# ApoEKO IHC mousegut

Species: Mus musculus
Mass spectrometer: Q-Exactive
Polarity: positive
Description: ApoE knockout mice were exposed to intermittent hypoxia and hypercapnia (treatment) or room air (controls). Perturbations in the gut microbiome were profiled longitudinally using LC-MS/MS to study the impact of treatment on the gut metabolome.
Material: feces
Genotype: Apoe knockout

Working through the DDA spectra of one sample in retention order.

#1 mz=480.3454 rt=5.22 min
[60.0813, 7%] <C3H10N+>; [86.0966, 41%] <C5H12N+>; [104.1072, 100%] <C5H14NO+>; [105.1105, 5%]; [125.0003, 25%] <C2H6O4P+>
[181.0265, 16%] <C5H10O5P+>; [184.0740, 30%] <C5H15NO4P+>; [240.0998, 11%] <C8H19NO5P+>; [356.1497, 4%]; [480.3455, 35%] <precursor>
Result: Composition C24H51NO6P+; not identified further. Class: Glycerophospholipids.

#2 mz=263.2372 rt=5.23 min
[67.0546, 38%] <C5H7+>; [81.0701, 76%] <C6H9+>; [95.0857, 73%] <C7H11+>; [109.1015, 47%] <C8H13+>; [121.1016, 30%] <C9H13+>
[123.1172, 22%] <C9H15+>; [135.1173, 23%] <C10H15+>; [149.1328, 22%] <C11H17+>; [245.2267, 38%] <C18H29+>; [263.2373, 100%] <precursor>
Result: Composition C18H31O+; not identified further. Class: Fatty Acyls.

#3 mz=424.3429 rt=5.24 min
[60.0813, 16%] <C3H10N+>; [69.0703, 10%] <C5H9+>; [81.0701, 9%] <C6H9+>; [83.0857, 7%] <C6H11+>; [84.0810, 6%] <C5H10N+>
[85.0286, 100%] <C4H5O2+>; [95.0856, 11%] <C7H11+>; [109.1015, 9%] <C8H13+>; [121.1016, 7%] <C9H13+>; [424.3427, 36%] <precursor>
Result: Composition C25H46NO4+; not identified further. Class: Fatty Acyls.

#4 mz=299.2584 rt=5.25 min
[55.0548, 41%] <C4H7+>; [67.0546, 36%] <C5H7+>; [69.0703, 100%] <C5H9+>; [81.0701, 73%] <C6H9+>; [83.0857, 95%] <C6H11+>
[95.0857, 75%] <C7H11+>; [97.1014, 99%] <C7H13+>; [109.1015, 48%] <C8H13+>; [111.1171, 40%] <C8H15+>; [121.1016, 41%] <C9H13+>
Result: Composition C18H35O3+; not identified further.

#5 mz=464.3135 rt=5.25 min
[81.0701, 14%] <C6H9+>; [84.0810, 12%] <C5H10N+>; [95.0857, 16%] <C7H11+>; [155.0108, 10%] <C3H8O5P+>; [292.3003, 100%] <C20H38N+>
[293.3036, 24%]; [310.3108, 63%] <C20H40NO+>; [311.3143, 15%]; [446.3036, 25%] <C23H45NO5P+>; [464.3139, 28%] <precursor>
Result: C23H47NO6P+; most likely C23H46NO6P as [M+H]+. No structure assigned. Class: Glycerophospholipids.
Ranked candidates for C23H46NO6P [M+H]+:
CCCCCC=CCC=CCCCCCCCCNCCOP(=O)(O)OCC(O)CO (in silico) (0.13)
not listed (0.87)

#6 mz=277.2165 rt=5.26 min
[67.0546, 67%] <C5H7+>; [69.0702, 52%] <C5H9+>; [79.0545, 49%] <C6H7+>; [81.0701, 85%] <C6H9+>; [93.0700, 87%] <C7H9+>
[95.0492, 48%] <C6H7O+>; [95.0856, 61%] <C7H11+>; [107.0857, 62%] <C8H11+>; [151.1121, 54%] <C10H15O+>; [277.2165, 100%] <precursor>
Result: Composition C18H29O2+; not identified further.

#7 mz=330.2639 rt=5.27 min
[67.0546, 8%] <C5H7+>; [69.0703, 12%] <C5H9+>; [76.0396, 100%] <C2H6NO2+>; [81.0701, 13%] <C6H9+>; [83.0858, 13%] <C6H11+>
[95.0857, 11%] <C7H11+>; [97.1014, 12%] <C7H13+>; [121.1016, 13%] <C9H13+>; [135.1174, 11%] <C10H15+>; [312.2537, 14%] <C18H34NO3+>
Result: Neutral formula C18H35NO4 ([M+H]+); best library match 3-hydroxyhexadecanoyl glycine, SMILES CCCCCCCCCCCCCC(O)CC(=O)NCC(=O)O. The spectrum does not place double bonds or branches. Belongs to Organic acids and derivatives > Carboxylic acids and derivatives.

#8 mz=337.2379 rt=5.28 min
[69.0703, 14%] <C5H9+>; [81.0701, 21%] <C6H9+>; [83.0857, 14%] <C6H11+>; [95.0857, 26%] <C7H11+>; [97.1014, 11%] <C7H13+>
[109.1015, 15%] <C8H13+>; [121.1016, 12%] <C9H13+>; [123.0445, 100%] <C7H7O2+>; [305.2115, 48%] <C19H29O3+>; [306.2150, 11%]
Result: C20H33O4+; most likely C20H32O4 as [M+H]+. No structure assigned.
Ranked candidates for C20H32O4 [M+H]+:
COC(=O)CCCCCCCCCCCCc1cc(O)cc(O)c1 (in silico) (0.12)
not listed (0.88)

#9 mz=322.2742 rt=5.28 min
[62.0605, 100%] <C2H8NO+>; [69.0703, 51%] <C5H9+>; [81.0701, 41%] <C6H9+>; [83.0857, 40%] <C6H11+>; [95.0857, 39%] <C7H11+>
[97.1014, 38%] <C7H13+>; [109.1015, 31%] <C8H13+>; [121.1016, 22%] <C9H13+>; [123.1172, 21%] <C9H15+>; [125.0601, 22%] <C7H9O2+>
Result: NAE 18:3, C20H35NO2, [M+H]+; N-acylethanolamine by its class-specific fragments.

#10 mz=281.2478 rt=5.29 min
[55.0548, 44%] <C4H7+>; [69.0703, 100%] <C5H9+>; [81.0701, 55%] <C6H9+>; [83.0858, 91%] <C6H11+>; [95.0857, 56%] <C7H11+>
[97.1014, 87%] <C7H13+>; [109.1015, 38%] <C8H13+>; [111.1171, 38%] <C8H15+>; [133.1017, 33%] <C10H13+>; [245.2267, 36%] <C18H29+>
Result: Composition C18H33O2+; not identified further. Class: Fatty Acyls.

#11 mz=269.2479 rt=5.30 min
[57.0704, 55%] <C4H9+>; [69.0703, 75%] <C5H9+>; [81.0701, 86%] <C6H9+>; [83.0858, 61%] <C6H11+>; [95.0857, 100%] <C7H11+>
[97.1014, 54%] <C7H13+>; [107.0858, 47%] <C8H11+>; [109.1015, 88%] <C8H13+>; [121.1016, 50%] <C9H13+>; [123.1173, 45%] <C9H15+>
Result: Composition C17H33O2+; not identified further.

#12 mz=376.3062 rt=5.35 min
[81.0701, 13%] <C6H9+>; [93.0700, 12%] <C7H9+>; [95.0857, 11%] <C7H11+>; [107.0858, 10%] <C8H11+>; [121.1016, 32%] <C9H13+>
[135.1174, 27%] <C10H15+>; [277.2166, 100%] <C18H29O2+>; [278.2199, 22%]; [309.2428, 64%] <C19H33O3+>; [310.2462, 15%]
Result: C20H42NO5+; most likely C20H38O5 as [M+NH4]+. No structure assigned. Class: Fatty Acyls.
